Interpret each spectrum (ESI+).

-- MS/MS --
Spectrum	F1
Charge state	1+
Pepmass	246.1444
69.0701 219 (C5H9+)
70.0290 35
84.0807 34
85.0396 69 (C3H5N2O+)
86.0964 559 (C5H12N+)
87.0553 482 (C3H7N2O+)
96.0808 41 (C6H10N+)
98.0236 197 (C4H4NO2+)
104.0528 42
110.0236 184 (C5H4NO2+)
113.1072 72 (C6H13N2+)
114.0661 40 (C4H8N3O+)
115.0753 43 (C6H11O2+)
116.0705 69 (C5H10NO2+)
124.0393 132 (C6H6NO2+)
132.1018 232 (C6H14NO2+)
141.1021 730 (C7H13N2O+)
143.1178 182 (C7H15N2O+)
155.1178 120 (C8H15N2O+)
166.0862 1000 (C9H12NO2+)
167.0895 39
169.0971 68 (C8H13N2O2+)
171.1126 32
183.1127 150 (C9H15N2O2+)
187.1076 571 (C8H15N2O3+)
200.1394 260 (C9H18N3O2+)
212.0917 959
213.0949 44
228.1342 31
229.1182 375 (C10H17N2O4+)
246.1450 77 (precursor)
Call: Likely formula C10H19N3O4 ([M+H]+, ion C10H20N3O4+). Class: Carboxylic acids and derivatives. Estimated probability 0.99. Elutes at 0.5 min.
Possible structures for C10H19N3O4 [M+H]+ (probability): 0.18 Asparaginyl-Isoleucine, CCC(C)C(NC(=O)C(N)CC(N)=O)C(=O)O; 0.04 Asn-Leu, CC(C)CC(NC(=O)C(N)CC(N)=O)C(=O)O; 0.78 something else

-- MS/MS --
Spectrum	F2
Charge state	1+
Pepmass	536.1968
59.0495 34
69.0338 35
85.0285 214 (C4H5O2+)
97.0284 210 (C5H5O2+)
99.0440 43 (C5H7O2+)
127.0389 55 (C6H7O3+)
143.0702 114 (C7H11O3+)
154.0497 48 (C7H8NO3+)
160.0393 62 (C9H6NO2+)
166.0499 284 (C8H8NO3+)
178.0498 145 (C9H8NO3+)
190.0497 46 (C10H8NO3+)
202.0497 50 (C11H8NO3+)
208.0604 75 (C10H10NO4+)
232.0605 37
244.0605 35
262.0706 97 (C13H12NO5+)
280.0810 182 (C13H14NO6+)
298.0914 1000 (C13H16NO7+)
299.0947 77
Call: Tentative composition C22H34NO14+. Another ion of the same compound would help confirm this. Estimated probability 0.54. Elutes at 0.5 min.

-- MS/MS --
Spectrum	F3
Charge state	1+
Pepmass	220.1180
60.0448 175
69.0702 33 (C5H9+)
72.0446 86 (C3H6NO+)
85.0649 75 (C5H9O+)
86.0965 130 (C5H12N+)
90.0550 1000 (C3H8NO2+)
95.0491 42 (C6H7O+)
98.0236 85 (C4H4NO2+)
103.0753 77 (C5H11O2+ from *C(O)C(C)(C)CO)
116.0342 153 (C4H6NO3+ from *C(=O)NCCC(=O)O)
124.0757 117 (C7H10NO+)
132.1019 148
142.0862 67 (C7H12NO2+)
173.1285 93
174.1125 32 (C8H16NO3+)
184.0968 239 (C9H14NO3+)
202.1073 333 (C9H16NO4+)
220.1181 318 (precursor)
Call: Level 2: pantothenic acid | C9H17NO5 | [M+H]+ | CC(C)(CO)C(O)C(=O)NCCC(=O)O. Elutes at 0.5 min.

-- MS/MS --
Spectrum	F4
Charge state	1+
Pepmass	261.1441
69.0701 39
83.0604 58 (C4H7N2+)
84.0445 496 (C4H6NO+)
86.0965 637 (C5H12N+)
102.0549 98 (C4H8NO2+)
129.0658 276 (C5H9N2O2+)
132.1019 425 (C6H14NO2+)
143.1179 65 (C7H15N2O+)
169.1335 35
197.1284 1000 (C10H17N2O2+)
198.1316 59
225.1234 53 (C11H17N2O3+)
242.1498 109
243.1334 389 (C11H19N2O4+)
244.1367 32
Call: Likely formula C11H20N2O5 ([M+H]+, ion C11H21N2O5+). Class: Carboxylic acids and derivatives. Estimated probability 0.99. Elutes at 0.5 min.
Possible structures for C11H20N2O5 [M+H]+ (probability): 0.43 glutamylisoleucine, CCC(C)C(NC(=O)C(N)CCC(=O)O)C(=O)O; 0.03 Glu-Leu, CC(C)CC(NC(=O)C(N)CCC(=O)O)C(=O)O; 0.03 gamma-Glu-Ile, CCC(C)C(NC(=O)CCC(N)C(=O)O)C(=O)O; 0.51 something else

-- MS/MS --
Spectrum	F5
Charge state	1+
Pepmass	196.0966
69.0703 39 (C5H9+)
70.0654 116 (C4H8N+)
84.0445 111 (C4H6NO+)
84.0808 143 (C5H10N+)
86.0964 118
89.0597 558 (C4H9O2+)
90.0630 41
96.0443 419 (C5H6NO+)
107.0700 38 (C4H11O3+)
111.0917 39
119.0490 40 (C8H7O+)
120.0807 204 (C8H10N+)
129.0660 46
129.1021 62
130.0863 41 (C6H12NO2+)
133.0858 110
134.0970 48 (C9H12N+)
136.0387 41 (C7H6NO2+)
136.0477 34
136.0757 210 (C8H10NO+)
137.0599 80 (C8H9O2+)
147.0441 27 (C9H7O2+)
147.1130 34
149.9615 40
150.0914 50 (C9H12NO+)
151.1231 33
152.0566 92
152.0705 62 (C8H10NO2+)
154.0499 155 (C7H8NO3+)
164.0565 27
172.9534 38
178.0499 62
178.0859 103 (C10H12NO2+)
179.0691 38
179.1180 90
196.0968 1000 (precursor)
Call: Composition C10H14NO3+; not identified further. Estimated probability 0.92. Elutes at 0.5 min.

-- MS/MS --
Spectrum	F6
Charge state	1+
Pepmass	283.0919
84.0444 944 (C4H6NO+)
121.0647 117 (C8H9O+)
130.0498 1000 (C5H8NO3+)
136.0393 190 (C7H6NO2+)
154.0498 916 (C7H8NO3+)
155.0533 42
237.0869 51 (C11H13N2O4+)
248.0550 104 (C12H10NO5+)
266.0656 283 (C12H12NO6+)
266.1382 144
283.0922 96 (precursor)
Call: Composition C12H15N2O6+; not identified further. Estimated probability 1.00. Elutes at 0.5 min.

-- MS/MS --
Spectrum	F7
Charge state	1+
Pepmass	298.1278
70.0654 187 (C4H8N+)
72.0811 128 (C4H10N+)
84.0445 70 (C4H6NO+)
84.0808 323 (C5H10N+)
86.0965 129 (C5H12N+)
91.0543 123 (C7H7+)
110.0713 99
116.0705 137 (C5H10NO2+)
120.0808 525 (C8H10N+)
121.0648 229 (C8H9O+)
129.1024 108
130.0653 100 (C9H8N+)
130.0861 81 (C6H12NO2+)
131.0576 166
132.0807 179 (C9H10N+)
136.0758 201 (C8H10NO+)
144.0806 86 (C10H10N+)
156.0805 151 (C11H10N+)
166.0495 99 (C8H8NO3+)
166.0861 116 (C9H12NO2+)
167.0563 63
174.0911 64 (C11H12NO+)
198.0916 104 (C13H12NO+)
208.0595 68 (C10H10NO4+)
216.1018 204 (C13H14NO2+)
220.0973 78 (C12H14NO3+)
234.1124 1000 (C13H16NO3+)
235.1157 64
252.1223 144 (C13H18NO4+)
262.1072 656 (C14H16NO4+)
276.0753 99
279.1039 77
280.0824 80
280.1176 990 (C14H18NO5+)
281.1210 81
298.1313 95 (precursor)
Call: Likely formula C14H19NO6 ([M+H]+, ion C14H20NO6+). Estimated probability 0.93. Elutes at 0.6 min.
Possible structures for C14H19NO6 [M+H]+ (probability): 0.24 O=C(O)C(Cc1ccccc1)NCC1(O)OCC(O)C1O; 0.19 O=C(O)C(Cc1ccccc1)NCC(=O)C(O)C(O)CO; 0.57 something else

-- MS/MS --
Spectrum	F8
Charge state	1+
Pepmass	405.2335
60.0448 30
70.0654 171 (C4H8N+)
72.0810 1000 (C4H10N+)
74.0602 117 (C3H8NO+)
84.0445 33
84.0809 171 (C5H10N+)
86.0965 700 (C5H12N+)
87.0553 70 (C3H7N2O+)
101.0709 109 (C4H9N2O+)
102.0548 32
110.0713 399 (C5H8N3+)
114.0911 57 (C6H12NO+)
116.0705 76 (C5H10NO2+)
120.0655 82 (C4H10NO3+)
129.1019 73 (C6H13N2O+)
130.0864 69 (C6H12NO2+)
132.1020 277 (C6H14NO2+)
143.1179 61 (C7H15N2O+)
157.1340 116 (C8H17N2O+)
159.0767 70 (C6H11N2O3+)
159.1128 687 (C7H15N2O2+)
173.1282 75 (C8H17N2O2+)
185.1286 30
187.1077 498 (C8H15N2O3+)
189.1237 65 (C8H17N2O3+)
197.1284 30
201.1235 168 (C9H17N2O3+)
203.1389 274 (C9H19N2O3+)
219.1342 367 (C9H19N2O4+)
239.1144 65
241.1541 63 (C12H21N2O3+)
286.1751 79 (C13H24N3O4+)
Call: Likely formula C17H32N4O7 ([M+H]+, ion C17H33N4O7+). Estimated probability 0.97. Elutes at 0.6 min.

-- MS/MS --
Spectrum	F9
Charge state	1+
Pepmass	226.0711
70.0654 32
84.0809 45
135.0313 43
152.0568 572
153.0421 1000 (C7H7NO3+•)
154.0477 40
162.0550 112 (C9H8NO2+)
180.0655 765 (C9H10NO3+)
181.0690 36
190.0861 40
208.0609 43 (C10H10NO4+)
208.0966 82
226.0715 163 (precursor)
Call: Likely formula C10H11NO5 ([M+H]+, ion C10H12NO5+). Estimated probability 0.97. Elutes at 0.6 min.
Possible structures for C10H11NO5 [M+H]+ (probability): 0.30 CC(Nc1cc(C(=O)O)ccc1O)C(=O)O; 0.70 something else

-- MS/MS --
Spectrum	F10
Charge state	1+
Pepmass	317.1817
70.0654 110 (C4H8N+)
72.0810 106 (C4H10N+)
75.0555 104 (C2H7N2O+)
84.0444 55 (C4H6NO+)
84.0808 154 (C5H10N+)
86.0965 869 (C5H12N+)
87.0553 172 (C3H7N2O+)
88.0394 109 (C3H6NO2+)
96.0445 44 (C5H6NO+)
98.0236 66 (C4H4NO2+)
99.0552 75 (C4H7N2O+)
113.0708 191 (C5H9N2O+)
115.0502 69 (C4H7N2O2+)
116.0707 59 (C5H10NO2+)
124.0393 214 (C6H6NO2+)
129.1021 78 (C6H13N2O+)
132.1019 270 (C6H14NO2+)
141.0658 544 (C6H9N2O2+)
141.1022 87 (C7H13N2O+)
152.0343 47 (C7H6NO3+)
156.1021 60 (C8H14NO2+)
157.1337 74 (C8H17N2O+)
158.0925 1000 (C6H12N3O2+)
169.0609 252 (C7H9N2O3+)
183.1128 106 (C9H15N2O2+)
186.0873 631 (C7H12N3O3+)
200.1397 48 (C9H18N3O2+)
201.1233 995 (C9H17N2O3+)
203.1391 167 (C9H19N2O3+)
213.1234 84 (C10H17N2O3+)
229.1182 153 (C10H17N2O4+)
237.1233 200 (C12H17N2O3+)
241.1180 65 (C11H17N2O4+)
254.1500 115 (C12H20N3O3+)
283.1279 185
300.1532 56
Call: Likely formula C13H24N4O5 ([M+H]+, ion C13H25N4O5+). Estimated probability 0.91. Elutes at 0.6 min.

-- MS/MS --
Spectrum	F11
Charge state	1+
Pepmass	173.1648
57.0703 54 (C4H9+)
72.0811 442 (C4H10N+)
85.0648 85 (C5H9O+)
86.0965 48 (C5H12N+)
114.0912 71 (C6H12NO+)
122.0191 35
150.0143 63
156.1384 1000 (C9H18NO+)
157.1420 55
173.1649 222 (precursor)
Call: Likely formula C9H20N2O ([M+H]+, ion C9H21N2O+). Class: Carboximidic acids and derivatives. Estimated probability 0.99. Elutes at 0.6 min.

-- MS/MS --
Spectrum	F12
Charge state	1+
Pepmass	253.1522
56.0499 44 (C3H6N+)
69.0701 40 (C5H9+)
70.0655 96 (C4H8N+)
72.0811 83 (C4H10N+)
74.0603 20
82.0653 35 (C5H8N+)
84.0445 35 (C4H6NO+)
84.0809 390 (C5H10N+)
85.0841 30
86.0965 200 (C5H12N+)
87.0439 35 (C4H7O2+)
88.0394 57 (C3H6NO2+)
96.0808 42 (C6H10N+)
105.0696 54 (C8H9+)
110.0713 67
120.0808 80 (C8H10N+)
121.0647 66 (C8H9O+)
129.1023 136 (C6H13N2O+)
130.0867 58 (C6H12NO2+)
136.0754 20
140.0342 245
140.0682 186 (C5H11NNaO2+)
146.0965 28 (C10H12N+)
147.1129 34 (C6H15N2O2+)
148.1121 518 (C10H14N+)
149.1155 31
154.0840 104 (C6H13NNaO2+)
156.0766 31
192.1015 50
195.1126 60
218.0813 57
222.0754 36
235.1448 35
236.0915 132
236.1269 38
253.1521 1000 (precursor)
Call: Likely formula C11H22N2O3 ([M+Na]+, ion C11H22N2NaO3+). Estimated probability 0.91. Elutes at 0.6 min.

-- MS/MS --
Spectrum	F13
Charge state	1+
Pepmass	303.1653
70.0654 54 (C4H8N+)
72.0810 312 (C4H10N+)
84.0809 132 (C5H10N+)
86.0965 1000 (C5H12N+)
87.0554 101 (C3H7N2O+)
87.0998 60
88.0393 48 (C3H6NO2+)
110.0237 62 (C5H4NO2+)
110.0715 38
115.0502 44 (C4H7N2O2+)
116.0706 49 (C5H10NO2+)
121.0647 68 (C8H9O+)
123.0553 84 (C6H7N2O+)
127.0502 221 (C5H7N2O2+)
129.1023 49 (C6H13N2O+)
132.0656 144 (C5H10NO3+)
132.1018 162 (C6H14NO2+)
136.0758 93 (C8H10NO+)
143.1180 168 (C7H15N2O+)
144.0764 71 (C5H10N3O2+)
151.0992 166 (C9H13NO+•)
155.0451 74 (C6H7N2O3+)
172.0717 140 (C6H10N3O3+)
182.0635 436
183.0664 40
183.1125 42 (C9H15N2O2+)
185.1649 334 (C10H21N2O+)
186.1686 75
189.1233 126 (C8H17N2O3+)
203.1392 40 (C9H19N2O3+)
213.1598 82 (C11H21N2O2+)
223.1078 162 (C11H15N2O3+)
240.1342 108 (C11H18N3O3+)
269.1129 87
271.0857 38
285.1559 57 (C12H21N4O4+)
Call: Likely formula C12H22N4O5 ([M+H]+, ion C12H23N4O5+). Estimated probability 0.97. Elutes at 0.6 min.
Possible structures for C12H22N4O5 [M+H]+ (probability): 0.11 Asn-Gly-Ile, CCC(C)C(NC(=O)CNC(=O)C(N)CC(N)=O)C(=O)O; 0.06 Asn-Gly-Leu, CC(C)CC(NC(=O)CNC(=O)C(N)CC(N)=O)C(=O)O; 0.83 something else

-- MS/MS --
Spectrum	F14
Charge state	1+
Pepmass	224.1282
84.0809 45 (C5H10N+)
121.0284 86 (C7H5O2+)
121.0648 358 (C8H9O+)
155.9748 35
160.1122 64 (C11H14N+)
165.0547 1000 (C9H9O3+)
166.0582 45
178.1227 83 (C11H16NO+)
224.1281 120 (precursor)
Call: Composition C12H18NO3+; not identified further. Estimated probability 0.97. Elutes at 0.6 min.

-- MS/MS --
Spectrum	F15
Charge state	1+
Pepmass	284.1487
72.0811 55
84.0445 35
84.0809 50
105.0699 371 (C8H9+)
107.0604 38
122.0965 33 (C8H12N+)
124.0871 44
125.0710 44
134.0965 253 (C9H12N+)
142.0977 43
248.1280 123 (C14H18NO3+)
248.1768 35
249.0870 57
266.1386 1000 (C14H20NO4+)
266.1822 155
267.1420 70
284.1494 76 (precursor)
Call: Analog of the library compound (OCC(O)C(O)C(O)C(CO)NCCc1ccccc1); mass difference -2.0157, -H2. Likely C14H21NO5, observed as [M+H]+. Treat the relationship as a lead only. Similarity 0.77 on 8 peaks. Elutes at 0.6 min.

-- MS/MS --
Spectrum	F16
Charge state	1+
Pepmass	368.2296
70.0654 38
72.0811 34
84.0808 33
86.0965 121 (C5H12N+)
110.0713 1000 (C5H8N3+)
116.0708 31
138.0662 93 (C6H8N3O+)
144.0808 52 (C10H10N+)
146.0598 67 (C9H8NO+)
156.0811 44 (C11H10N+)
178.1341 148 (C10H16N3+)
188.0706 113 (C11H10NO2+)
189.0747 58
206.1290 38
209.1400 59 (C10H17N4O+)
223.1555 397 (C11H19N4O+)
229.0972 121
230.1003 74
231.1703 47 (C11H23N2O3+)
237.1342 42 (C11H17N4O2+)
251.1503 455 (C12H19N4O2+)
252.1542 33
269.1617 30
332.1103 40
333.1156 38
349.1400 43
350.1426 47
368.2298 131 (precursor)
Call: Likely formula C17H29N5O4 ([M+H]+, ion C17H30N5O4+). Estimated probability 0.97. Elutes at 0.7 min.

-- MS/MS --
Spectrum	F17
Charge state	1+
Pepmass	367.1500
70.0654 69 (C4H8N+)
72.0811 78 (C4H10N+)
84.0809 73 (C5H10N+)
85.0286 111 (C4H5O2+)
86.0965 172 (C5H12N+)
110.0714 858
120.0809 130 (C8H10N+)
130.0653 222 (C9H8N+)
131.0340 83 (C5H7O4+)
132.0809 178 (C9H10N+)
138.0663 102
144.0809 346 (C10H10N+)
146.0601 477 (C9H8NO+)
156.0810 367 (C11H10N+)
168.0809 144 (C12H10N+)
170.0601 107 (C11H8NO+)
178.1341 140
183.0916 139 (C12H11N2+)
188.0708 969 (C11H10NO2+)
202.0865 172 (C12H12NO2+)
218.0663 166 (C8H12NO6+)
223.1555 395
229.0973 1000 (C13H13N2O2+)
230.0801 69
230.1010 78
251.1501 429
258.1126 218 (C15H16NO3+)
268.1255 90
271.1080 117 (C15H15N2O3+)
276.1230 259 (C15H18NO4+)
296.0913 81 (C17H14NO4+)
303.1338 112 (C16H19N2O4+)
331.1290 188 (C17H19N2O5+)
332.1122 425 (C17H18NO6+)
349.1398 516 (C17H21N2O6+)
367.1536 108 (precursor)
Call: Likely formula C17H22N2O7 ([M+H]+, ion C17H23N2O7+). Estimated probability 0.96. Elutes at 0.7 min.
Possible structures for C17H22N2O7 [M+H]+ (probability): 0.09 1-beta-D-Glucopyranosyl-L-tryptophan, NC(Cc1cn(C2OC(CO)C(O)C(O)C2O)c2ccccc12)C(=O)O; 0.06 Tryptophan 2-C-mannoside, NC(Cc1c(C2OC(CO)C(O)C(O)C2O)[nH]c2ccccc12)C(=O)O; 0.85 something else

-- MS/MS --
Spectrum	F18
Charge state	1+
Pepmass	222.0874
58.0657 45 (C3H8N+)
70.0655 64 (C4H8N+)
72.0811 64
84.0446 46 (C4H6NO+)
84.0809 118
86.0966 203
97.0286 38
119.0492 52 (C8H7O+)
120.0812 79 (C8H10N+)
121.0648 44 (C8H9O+)
126.0550 40
129.1022 60
130.0865 55
134.0601 1000 (C8H8NO+)
135.0638 42
138.0552 62 (C7H8NO2+)
146.0633 46
147.1129 46
157.1339 35
162.0302 235 (C7H4N3O2+)
178.0725 218
178.1233 51
179.0565 40
180.0407 110 (C7H6N3O3+)
204.0766 395 (C10H10N3O2+)
222.0876 870 (precursor)
Call: Tentative composition C10H12N3O3+. Estimated probability 0.57. Elutes at 0.7 min.

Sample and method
Organism: Homo sapiens
MS platform: Q Exactive
Preparation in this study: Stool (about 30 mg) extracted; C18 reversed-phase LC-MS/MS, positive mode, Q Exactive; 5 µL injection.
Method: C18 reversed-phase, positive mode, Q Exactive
Clinical group: inflammatory bowel disease
Material: feces
Data set: SEED - Hyperbaric
